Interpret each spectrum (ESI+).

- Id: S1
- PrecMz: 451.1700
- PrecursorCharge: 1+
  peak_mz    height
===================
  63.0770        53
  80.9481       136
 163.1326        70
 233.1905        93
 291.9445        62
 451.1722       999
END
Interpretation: Not annotated. It comes off at 3.8 min.

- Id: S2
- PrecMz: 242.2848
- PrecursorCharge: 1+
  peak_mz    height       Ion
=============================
  57.0704       298   C4H9+
  58.0737        15
  71.0859       246  C5H11+
  81.0700        19
  85.1013       146  C6H13+
  95.0493        14
  95.0856        18
  97.0646        19
  99.0444        16
 109.1008        14
 207.1391        14
 242.2844       999 C16H36N+ precursor
END
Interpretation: Ion formula C16H36N+; adduct and structure open. Likely class: Organonitrogen compounds. It comes off at 3.7 min.

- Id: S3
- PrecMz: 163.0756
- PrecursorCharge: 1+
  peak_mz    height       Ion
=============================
 100.0242        86
 105.0336       999 C7H5O+ (loss of C3H6O)
 106.0369        94
 163.0756       300 C10H11O2+ precursor
END
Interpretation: Ion formula C10H11O2+; adduct and structure open. May be an in-source fragment. It comes off at 3.8 min.

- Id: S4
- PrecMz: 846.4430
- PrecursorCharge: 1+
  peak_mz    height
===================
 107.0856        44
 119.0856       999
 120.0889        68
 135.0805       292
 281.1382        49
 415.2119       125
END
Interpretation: Unassigned. It comes off at 3.7 min.

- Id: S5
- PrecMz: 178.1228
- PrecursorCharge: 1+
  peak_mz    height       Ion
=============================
  58.0656       187  C3H8N+
  73.0287        43
  88.0216        20
  91.0543       104 C7H7+ (loss of C4H9NO)
 105.0336        54 C7H5O+ (loss of C4H11N)
 119.0493       429 C8H7O+ (loss of C3H9N)
 120.0526        37
 121.0283        22
 147.0440        24
 178.1227       999 C11H16NO+ precursor
END
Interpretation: Ion formula C11H16NO+; adduct and structure open. It comes off at 3.8 min.
Ranked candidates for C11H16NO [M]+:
(2-formylphenyl)methyl-trimethylazanium, C[N+](C)(C)Cc1ccccc1C=O, p=0.16
trimethyl(phenacyl)azanium, C[N+](C)(C)CC(=O)c1ccccc1, p=0.09
(3-formylphenyl)methyl-trimethylazanium, C[N+](C)(C)Cc1cccc(C=O)c1, p=0.06
not listed, p=0.69

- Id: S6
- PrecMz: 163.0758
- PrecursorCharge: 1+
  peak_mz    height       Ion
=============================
 100.0244        77
 105.0336       999 C7H5O+ (loss of C3H6O)
 106.0369        83
 163.0757       315 C10H11O2+ precursor
END
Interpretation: Ion formula C10H11O2+; adduct and structure open. May be an in-source fragment. It comes off at 4.0 min.

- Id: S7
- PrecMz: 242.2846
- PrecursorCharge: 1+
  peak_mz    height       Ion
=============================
  57.0705       275   C4H9+
  71.0859       171  C5H11+
  81.0700        12
  85.1013       134  C6H13+
 242.2845       999 C16H36N+ precursor
END
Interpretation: Ion formula C16H36N+; adduct and structure open. Likely class: Organonitrogen compounds. It comes off at 4.1 min.

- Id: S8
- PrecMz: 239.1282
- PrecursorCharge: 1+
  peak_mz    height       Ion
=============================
  57.0704       313   C4H9+
  59.0497       501  C3H7O+
  73.0288        87 C3H5O2+
  89.0598       565 C4H9O2+
  91.0543        64   C7H7+
 100.1123        75
 105.0336       999  C7H5O+
 133.0858       208 C6H13O3+
 151.0760        59 C9H11O2+ (loss of C4H8O2)
 163.0755       858 C10H11O2+ (loss of C3H8O2)
 165.0914        89 C10H13O2+ (loss of C3H6O2)
 174.9911        50
 195.1232       135
 239.1280        52 C13H19O4+ precursor
END
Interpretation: Ion C13H19O4+, likely [M+H]+ of C13H18O4; structure open. It comes off at 4.1 min.
Ranked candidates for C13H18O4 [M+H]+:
2-[2-(2-methoxyethoxy)ethoxy]-1-phenylethanone, COCCOCCOCC(=O)c1ccccc1, p=0.14
1-(2-hydroxypropoxy)propan-2-yl benzoate, CC(O)COCC(C)OC(=O)c1ccccc1, p=0.09
not listed, p=0.77

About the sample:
Acquired on: Q Exactive
Study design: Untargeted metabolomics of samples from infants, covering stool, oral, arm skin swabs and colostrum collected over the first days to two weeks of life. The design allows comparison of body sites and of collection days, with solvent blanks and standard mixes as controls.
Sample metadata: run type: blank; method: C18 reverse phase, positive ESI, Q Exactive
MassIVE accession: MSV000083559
